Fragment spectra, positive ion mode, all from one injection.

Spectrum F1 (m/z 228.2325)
{"msms": [[228.232,100,"C14H30NO+ (precursor)"],[95.086,13,"C7H11+"],[60.045,10,"C2H6NO+"],[81.071,10,"C6H9+"],[109.102,8,"C8H13+"],[67.055,7,"C5H7+"],[71.086,6,"C5H11+"],[175.149,4],[57.071,4,"C4H9+"],[69.071,4,"C5H9+"],[102.092,4,"C5H12NO+"],[83.087,3,"C6H11+"],[55.055,3,"C4H7+"],[97.102,3,"C7H13+"]]}
Result: C14H30NO+; most likely C14H29NO as [M+H]+. No structure assigned. Observed at 10.7 min.

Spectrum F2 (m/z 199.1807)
{"msms": [[74.097,100,"C4H12N+"],[100.076,30,"C5H10NO+ (C6H13N lost)"],[199.181,23,"C11H23N2O+ (precursor)"],[148.977,22],[83.086,9,"C6H11+"],[72.045,7,"C3H6NO+"],[69.071,6,"C5H9+"],[100.083,4],[57.071,4],[55.055,3],[95.086,3]]}
Result: C11H23N2O+; most likely C11H22N2O as [M+H]+. No structure assigned. Class: Organic carbonic acids and derivatives. Observed at 11.0 min.
Possible structures for C11H22N2O [M+H]+ (probability): 3-cyclohexyl-1,1-diethylurea, CCN(CC)C(=O)NC1CCCCC1 (20%); something else (80%)

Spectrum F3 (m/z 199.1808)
{"msms": [[74.097,100,"C4H12N+"],[100.076,30,"C5H10NO+ (C6H13N lost)"],[199.181,22,"C11H23N2O+ (precursor)"],[148.977,18],[83.086,8,"C6H11+"],[72.045,7,"C3H6NO+"]]}
Result: C11H23N2O+; most likely C11H22N2O as [M+H]+. No structure assigned. Class: Organic carbonic acids and derivatives. Observed at 10.4 min.
Possible structures for C11H22N2O [M+H]+ (probability): 3-cyclohexyl-1,1-diethylurea, CCN(CC)C(=O)NC1CCCCC1 (20%); something else (80%)

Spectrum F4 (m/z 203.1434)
{"msms": [[203.143,100,"C14H19O+ (precursor)"],[119.086,18,"C9H11+ (C5H8O lost)"],[148.977,17],[133.102,16,"C10H13+ (C4H6O lost)"],[175.148,14,"C13H19+ (CO lost)"],[185.133,10,"C14H17+ (H2O lost)"],[128.951,9],[147.119,8],[81.070,8,"C6H9+"],[157.102,7,"C12H13+ (C2H6O lost)"],[161.096,7,"C11H13O+ (C3H6 lost)"],[146.961,7],[109.102,6,"C8H13+ (C6H6O lost)"],[145.101,5,"C11H13+ (C3H6O lost)"]]}
Result: Composition C14H19O+; not identified further. Observed at 11.2 min.
Possible structures for C14H18O [M+H]+ (probability): CC1(C)CCCC2=C(C=O)CC=CC=C21 (10%); 1,3,6-trimethyltricyclo[5.3.1.03,8]undeca-5,9-dien-2-one, CC1=CCC2(C)C(=O)C3(C)C=CC2C1C3 (9%); C=CCC1C=C(C)C(C)=CC(C=O)=CC1 (7%); 3a,5-dimethyl-6-prop-1-en-2-yl-5,7a-dihydro-3H-inden-4-one, C=C(C)C1=CC2C=CCC2(C)C(=O)C1C (7%); something else (67%)

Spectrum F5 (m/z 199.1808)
{"msms": [[74.097,100,"C4H12N+"],[100.076,27,"C5H10NO+ (C6H13N lost)"],[199.181,22,"C11H23N2O+ (precursor)"],[148.977,20],[83.086,10,"C6H11+"],[72.045,8,"C3H6NO+"],[55.055,4]]}
Result: C11H23N2O+; most likely C11H22N2O as [M+H]+. No structure assigned. Class: Organic carbonic acids and derivatives. Observed at 10.3 min.
Possible structures for C11H22N2O [M+H]+ (probability): 3-cyclohexyl-1,1-diethylurea, CCN(CC)C(=O)NC1CCCCC1 (20%); something else (80%)

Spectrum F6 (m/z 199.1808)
{"msms": [[74.097,100,"C4H12N+"],[100.076,26,"C5H10NO+ (C6H13N lost)"],[148.977,23],[199.181,22,"C11H23N2O+ (precursor)"],[83.086,7,"C6H11+"],[72.045,6,"C3H6NO+"],[55.055,4],[57.071,4],[69.071,3]]}
Result: C11H23N2O+; most likely C11H22N2O as [M+H]+. No structure assigned. Class: Organic carbonic acids and derivatives. Observed at 10.7 min.
Possible structures for C11H22N2O [M+H]+ (probability): 3-cyclohexyl-1,1-diethylurea, CCN(CC)C(=O)NC1CCCCC1 (20%); something else (80%)

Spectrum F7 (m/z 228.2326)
{"msms": [[228.233,100,"C14H30NO+ (precursor)"],[95.086,12,"C7H11+"],[60.045,11,"C2H6NO+"],[81.070,10,"C6H9+"],[220.115,9],[109.101,9,"C8H13+"],[83.086,7,"C6H11+"],[57.070,7,"C4H9+"],[67.055,6,"C5H7+"],[100.112,6,"C6H14N+"],[71.087,4,"C5H11+"],[97.102,4,"C7H13+"],[175.149,4],[55.055,3,"C4H7+"]]}
Result: Composition C14H30NO+; not identified further. Observed at 10.5 min.
Possible structures for C14H29NO [M+H]+ (probability): N-dodecylacetamide, CCCCCCCCCCCCNC(C)=O (12%); something else (88%)

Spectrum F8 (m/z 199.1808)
{"msms": [[74.097,100,"C4H12N+"],[100.076,28,"C5H10NO+ (C6H13N lost)"],[148.977,24],[199.181,20,"C11H23N2O+ (precursor)"],[83.086,10,"C6H11+"],[72.045,6,"C3H6NO+"],[69.071,5,"C5H9+"],[55.055,4]]}
Result: C11H23N2O+; most likely C11H22N2O as [M+H]+. No structure assigned. Class: Organic carbonic acids and derivatives. Observed at 11.2 min.
Possible structures for C11H22N2O [M+H]+ (probability): 3-cyclohexyl-1,1-diethylurea, CCN(CC)C(=O)NC1CCCCC1 (20%); something else (80%)

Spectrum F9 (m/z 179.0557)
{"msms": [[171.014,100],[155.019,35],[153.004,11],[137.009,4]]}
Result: Not annotated. Observed at 10.3 min.

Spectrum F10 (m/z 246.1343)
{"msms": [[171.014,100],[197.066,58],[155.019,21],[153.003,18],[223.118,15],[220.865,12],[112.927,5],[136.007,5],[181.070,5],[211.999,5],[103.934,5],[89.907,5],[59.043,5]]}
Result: Unassigned. Observed at 10.3 min.

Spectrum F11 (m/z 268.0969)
{"msms": [[268.097,100,"C16H14NO3+ (precursor)"],[212.107,20,"C14H14NO+ (C2O2 lost)"],[184.112,8,"C13H14N+ (C3O3 lost)"],[240.102,1,"C15H14NO2+ (CO lost)"],[67.022,1]]}
Result: Composition C16H14NO3+; not identified further. Class: Coumarins and derivatives. Observed at 10.9 min.
Possible structures (probability): Coumarin 343, O=C(O)c1cc2cc3c4c(c2oc1=O)CCCN4CCC3 as [M+H-H2O]+ (30%); Cc1cc(=O)oc2c1c(=O)n1c3c(cccc23)CCC1 as [M+H]+ (4%); something else (66%)

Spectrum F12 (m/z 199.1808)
{"msms": [[74.097,100,"C4H12N+"],[100.076,33,"C5H10NO+ (C6H13N lost)"],[199.181,26,"C11H23N2O+ (precursor)"],[148.977,26],[83.086,9,"C6H11+"],[72.045,7,"C3H6NO+"],[69.070,6,"C5H9+"],[55.055,4],[111.117,3]]}
Result: C11H23N2O+; most likely C11H22N2O as [M+H]+. No structure assigned. Class: Organic carbonic acids and derivatives. Observed at 11.1 min.
Possible structures for C11H22N2O [M+H]+ (probability): 3-cyclohexyl-1,1-diethylurea, CCN(CC)C(=O)NC1CCCCC1 (20%); something else (80%)

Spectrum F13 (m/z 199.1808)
{"msms": [[74.097,100,"C4H12N+"],[100.076,29,"C5H10NO+ (C6H13N lost)"],[199.181,23,"C11H23N2O+ (precursor)"],[148.977,17],[83.086,9,"C6H11+"],[72.045,6,"C3H6NO+"],[55.055,4,"C4H7+"],[69.071,3]]}
Result: C11H23N2O+; most likely C11H22N2O as [M+H]+. No structure assigned. Class: Organic carbonic acids and derivatives. Observed at 10.8 min.
Possible structures for C11H22N2O [M+H]+ (probability): 3-cyclohexyl-1,1-diethylurea, CCN(CC)C(=O)NC1CCCCC1 (20%); something else (80%)

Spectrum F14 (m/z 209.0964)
{"msms": [[209.096,100,"C15H13O+ (precursor)"],[166.078,64,"C13H10+•"],[181.102,46,"C14H13+ (CO lost)"],[203.939,39],[165.070,20,"C13H9+ (C2H4O lost)"],[185.928,9],[93.070,6,"C7H9+"],[69.071,6],[55.055,5,"C4H7+"],[57.071,5],[153.070,5,"C12H9+ (C3H4O lost)"],[95.086,5],[121.102,5],[109.102,4]]}
Result: Composition C15H13O+; not identified further. Observed at 11.2 min.

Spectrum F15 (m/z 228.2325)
{"msms": [[228.233,100,"C14H30NO+ (precursor)"],[60.045,11,"C2H6NO+"],[109.101,9,"C8H13+"],[95.086,9,"C7H11+"],[57.071,7,"C4H9+"],[83.086,7,"C6H11+"],[81.070,6,"C6H9+"],[175.149,6],[150.969,3],[72.938,3],[67.055,3,"C5H7+"]]}
Result: C14H30NO+; most likely C14H29NO as [M+H]+. No structure assigned. Observed at 10.3 min.

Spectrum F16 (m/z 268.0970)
{"msms": [[268.097,100,"C16H14NO3+ (precursor)"],[212.107,21,"C14H14NO+ (C2O2 lost)"],[184.112,8,"C13H14N+ (C3O3 lost)"],[240.102,2,"C15H14NO2+ (CO lost)"],[67.022,1]]}
Result: Composition C16H14NO3+; not identified further. Class: Coumarins and derivatives. Observed at 11.1 min.
Possible structures (probability): Coumarin 343, O=C(O)c1cc2cc3c4c(c2oc1=O)CCCN4CCC3 as [M+H-H2O]+ (30%); Cc1cc(=O)oc2c1c(=O)n1c3c(cccc23)CCC1 as [M+H]+ (4%); something else (66%)

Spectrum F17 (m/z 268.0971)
{"msms": [[268.097,100,"C16H14NO3+ (precursor)"],[212.107,23,"C14H14NO+ (C2O2 lost)"],[184.112,9,"C13H14N+ (C3O3 lost)"],[240.102,2,"C15H14NO2+ (CO lost)"],[67.022,1]]}
Result: Composition C16H14NO3+; not identified further. Class: Coumarins and derivatives. Observed at 10.8 min.
Possible structures (probability): Coumarin 343, O=C(O)c1cc2cc3c4c(c2oc1=O)CCCN4CCC3 as [M+H-H2O]+ (30%); Cc1cc(=O)oc2c1c(=O)n1c3c(cccc23)CCC1 as [M+H]+ (4%); something else (66%)

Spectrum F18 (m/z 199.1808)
{"msms": [[74.097,100,"C4H12N+"],[100.076,29,"C5H10NO+ (C6H13N lost)"],[199.181,24,"C11H23N2O+ (precursor)"],[148.977,22],[83.086,9,"C6H11+"],[69.070,5,"C5H9+"],[72.045,4,"C3H6NO+"],[55.055,4,"C4H7+"]]}
Result: C11H23N2O+; most likely C11H22N2O as [M+H]+. No structure assigned. Class: Organic carbonic acids and derivatives. Observed at 10.6 min.
Possible structures for C11H22N2O [M+H]+ (probability): 3-cyclohexyl-1,1-diethylurea, CCN(CC)C(=O)NC1CCCCC1 (20%); something else (80%)

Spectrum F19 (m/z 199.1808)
{"msms": [[74.097,100,"C4H12N+"],[100.076,32,"C5H10NO+ (C6H13N lost)"],[199.181,24,"C11H23N2O+ (precursor)"],[148.977,19],[83.086,8,"C6H11+"],[72.045,7,"C3H6NO+"],[69.071,5,"C5H9+"],[55.055,4],[117.102,4]]}
Result: C11H23N2O+; most likely C11H22N2O as [M+H]+. No structure assigned. Class: Organic carbonic acids and derivatives. Observed at 10.5 min.
Possible structures for C11H22N2O [M+H]+ (probability): 3-cyclohexyl-1,1-diethylurea, CCN(CC)C(=O)NC1CCCCC1 (20%); something else (80%)

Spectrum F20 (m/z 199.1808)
{"msms": [[74.097,100,"C4H12N+"],[100.076,30,"C5H10NO+ (C6H13N lost)"],[199.181,27,"C11H23N2O+ (precursor)"],[148.977,23],[83.086,9,"C6H11+"],[72.045,7,"C3H6NO+"],[143.086,6],[69.070,5,"C5H9+"],[84.961,4],[55.055,4]]}
Result: C11H23N2O+; most likely C11H22N2O as [M+H]+. No structure assigned. Class: Organic carbonic acids and derivatives. Observed at 10.4 min.
Possible structures for C11H22N2O [M+H]+ (probability): 3-cyclohexyl-1,1-diethylurea, CCN(CC)C(=O)NC1CCCCC1 (20%); something else (80%)

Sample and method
Instrument: Q Exactive HF
Preparation in this study: Methanol extract or standards injected on Kinetex C18 micro-flow column (150x1 mm) with water/acetonitrile 0.1% formic acid gradient; post-column ammonium acetate make-up and chymotrypsin infusion; Q Exactive HF, positive mode.
Method: native setup
Run type: pooled QC
Project: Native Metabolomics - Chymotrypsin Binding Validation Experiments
Tags: Native Metabolomics, Protease Binder, Protein-Metabolite Interaction
